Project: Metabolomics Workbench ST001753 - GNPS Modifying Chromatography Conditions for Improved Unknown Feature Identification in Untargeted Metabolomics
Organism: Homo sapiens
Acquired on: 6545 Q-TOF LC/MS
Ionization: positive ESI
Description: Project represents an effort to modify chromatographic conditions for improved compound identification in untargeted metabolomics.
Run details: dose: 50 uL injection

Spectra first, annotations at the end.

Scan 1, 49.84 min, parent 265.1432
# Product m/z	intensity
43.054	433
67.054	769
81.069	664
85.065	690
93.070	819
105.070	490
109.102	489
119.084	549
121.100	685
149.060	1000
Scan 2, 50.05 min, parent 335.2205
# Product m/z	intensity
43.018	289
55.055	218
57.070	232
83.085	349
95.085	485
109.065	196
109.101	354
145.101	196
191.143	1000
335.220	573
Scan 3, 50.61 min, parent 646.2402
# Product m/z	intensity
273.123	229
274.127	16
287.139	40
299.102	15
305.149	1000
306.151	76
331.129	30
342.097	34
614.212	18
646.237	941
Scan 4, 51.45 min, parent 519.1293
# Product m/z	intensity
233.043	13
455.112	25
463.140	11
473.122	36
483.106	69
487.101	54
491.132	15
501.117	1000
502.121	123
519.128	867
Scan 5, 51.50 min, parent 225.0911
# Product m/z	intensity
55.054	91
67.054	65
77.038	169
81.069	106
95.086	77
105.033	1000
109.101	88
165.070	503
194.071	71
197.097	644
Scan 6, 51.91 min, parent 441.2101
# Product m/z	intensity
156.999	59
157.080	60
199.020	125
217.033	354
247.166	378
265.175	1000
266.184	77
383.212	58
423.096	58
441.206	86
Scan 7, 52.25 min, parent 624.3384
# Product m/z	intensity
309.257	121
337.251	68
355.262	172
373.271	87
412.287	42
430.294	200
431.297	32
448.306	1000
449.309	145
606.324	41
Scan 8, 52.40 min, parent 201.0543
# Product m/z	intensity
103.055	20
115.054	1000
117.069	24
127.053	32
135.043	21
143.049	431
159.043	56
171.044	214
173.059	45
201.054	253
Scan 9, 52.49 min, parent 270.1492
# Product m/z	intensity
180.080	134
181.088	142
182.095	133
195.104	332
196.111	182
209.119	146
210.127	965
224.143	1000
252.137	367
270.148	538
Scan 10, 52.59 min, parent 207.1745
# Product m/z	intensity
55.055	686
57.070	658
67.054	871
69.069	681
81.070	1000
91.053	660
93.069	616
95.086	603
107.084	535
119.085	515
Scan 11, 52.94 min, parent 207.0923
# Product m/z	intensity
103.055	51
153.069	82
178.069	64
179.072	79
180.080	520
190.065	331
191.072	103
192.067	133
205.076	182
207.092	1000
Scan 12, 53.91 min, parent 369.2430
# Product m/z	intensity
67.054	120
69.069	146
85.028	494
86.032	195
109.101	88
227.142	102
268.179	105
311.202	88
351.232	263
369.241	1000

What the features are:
1 (265.1432): The ion is C15H21O4+.
Peak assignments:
- 149.060: C9H9O2+ (loss of C6H12O2)
- 121.100: C9H13+ (loss of C6H8O4)
- 105.070: C8H9+ (loss of C7H12O4)
- 93.070: C7H9+ (loss of C8H12O4)
- 85.065: C5H9O+ (loss of C10H12O3)
- 67.054: C5H7+ (loss of C10H14O4)
- 43.054: C3H7+
2 (335.2205): The ion is C20H31O4+.
Peak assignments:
- 335.220: precursor
- 191.143: C13H19O+ (loss of C7H12O3)
- 145.101: C11H13+ (loss of C9H18O4)
- 109.101: C8H13+
- 109.065: C7H9O+
- 95.085: C7H11+
- 83.085: C6H11+
- 57.070: C4H9+
- 55.055: C4H7+
- 43.018: C2H3O+
3 (646.2402): Unassigned.
4 (519.1293): Ion formula probably C28H23O10+.
Peak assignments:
- 519.128: precursor
- 501.117: C28H21O9+ (loss of H2O)
- 487.101: C27H19O9+ (loss of CH4O)
- 483.106: C28H19O8+ (loss of 2 H2O)
5 (225.0911): The ion is C15H13O2+.
Peak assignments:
- 197.097: C14H13O+ (loss of CO)
- 165.070: C13H9+ (loss of C2H4O2)
- 105.033: C7H5O+ (loss of C8H8O)
- 77.038: C6H5+ (loss of C9H8O2)
- 67.054: C5H7+ (loss of C10H6O2)
- 55.054: C4H7+ (loss of C11H6O2)
6 (441.2101): Unassigned.
7 (624.3384): Likely formula C32H49NO11 ([M+H]+, ion C32H50NO11+). Likely class: Steroids and steroid derivatives.
Candidates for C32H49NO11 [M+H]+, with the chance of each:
- CC(CCC(=O)NCC(=O)O)C1CCC2C3CCC4CC(OC(=O)C(O)C(O)C(O)C(O)C=O)CCC4(C)C3CC(=O)C12C (in silico) (0.12)
- CC(CCC(=O)NCC(=O)O)C1CCC2C3CCC4CC(OC5OC(C(=O)O)C(O)C(O)C5O)CCC4(C)C3CC(=O)C12C (in silico) (0.03)
- something else (0.85)
Peak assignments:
- 606.324: C32H48NO10+ (loss of H2O)
- 448.306: C26H42NO5+ (loss of C6H8O6)
- 430.294: C26H40NO4+ (loss of C6H10O7)
- 355.262: C24H35O2+
- 337.251: C24H33O+
- 309.257: C23H33+
8 (201.0543): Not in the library, but it fragments like 1-hydroxy-2-naphthoic acid (O=C(O)c1ccc2ccccc2c1O) offset by +12.0000 = +C. Formula C12H8O3, [M+H]+. The link is tentative.
Peak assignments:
- 201.054: precursor
- 173.059: C11H9O2+ (loss of CO)
- 171.044: C11H7O2+ (loss of CH2O)
- 143.049: C10H7O+ (loss of C2H2O2)
- 127.053: C10H7+ (loss of C2H2O3)
- 117.069: C9H9+ (loss of C3O3)
- 115.054: C9H7+ (loss of C3H2O3)
- 103.055: C8H7+ (loss of C4H2O3)
9 (270.1492): Likely formula C17H19NO2 ([M+H]+, ion C17H20NO2+).
Candidates, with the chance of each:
- O=C(O)CC1(c2ccc3[nH]c4c(c3c2)CCCC4)CC1 as [M+H]+ (0.11)
- Etodolac, CCc1cccc2c3c([nH]c12)C(CC)(CC(=O)O)OCC3 as [M+H-H2O]+ (0.09)
- CCc1cccc2c(C(=CC(=O)O)C3CC3)c(C)[nH]c12 as [M+H]+ (0.04)
- something else (0.76)
Peak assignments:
- 270.148: precursor
- 252.137: C17H18NO+ (loss of H2O)
- 224.143: C16H18N+ (loss of CH2O2)
- 210.127: C15H16N+ (loss of C2H4O2)
- 209.119: C15H15N+•
- 196.111: C14H14N+ (loss of C3H6O2)
- 195.104: C14H13N+•
- 181.088: C13H11N+•
- 180.080: C13H10N+ (loss of C4H10O2)
10 (207.1745): The ion is C14H23O+.
Peak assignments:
- 119.085: C9H11+ (loss of C5H12O)
- 95.086: C7H11+ (loss of C7H12O)
- 93.069: C7H9+ (loss of C7H14O)
- 81.070: C6H9+ (loss of C8H14O)
- 69.069: C5H9+ (loss of C9H14O)
- 67.054: C5H7+ (loss of C9H16O)
- 57.070: C4H9+ (loss of C10H14O)
- 55.055: C4H7+ (loss of C10H16O)
11 (207.0923): The ion is C14H11N2+.
Peak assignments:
- 207.092: precursor
- 192.067: C13H8N2+•
- 191.072: C14H9N+•
- 190.065: C14H8N+ (loss of NH3)
- 180.080: C13H10N+ (loss of HCN)
- 179.072: C13H9N+•
- 103.055: C8H7+ (loss of C6H4N2)
12 (369.2430): The ion is C24H33O3+.
Candidates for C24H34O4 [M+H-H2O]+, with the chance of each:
- Algestone acetonide, CC(=O)C12OC(C)(C)OC1CC1C3CCC4=CC(=O)CCC4(C)C3CCC12C (0.07)
- 12alpha-hydroxy-3-oxochola-4,6-dien-24-oate, CC(CCC(=O)O)C1CCC2C3C=CC4=CC(=O)CCC4(C)C3CC(O)C12C (0.04)
- something else (0.89)
Peak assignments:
- 369.241: precursor
- 351.232: C24H31O2+ (loss of H2O)
- 227.142: C16H19O+ (loss of C8H14O2)
- 109.101: C8H13+
- 85.028: C4H5O2+
- 69.069: C5H9+
- 67.054: C5H7+
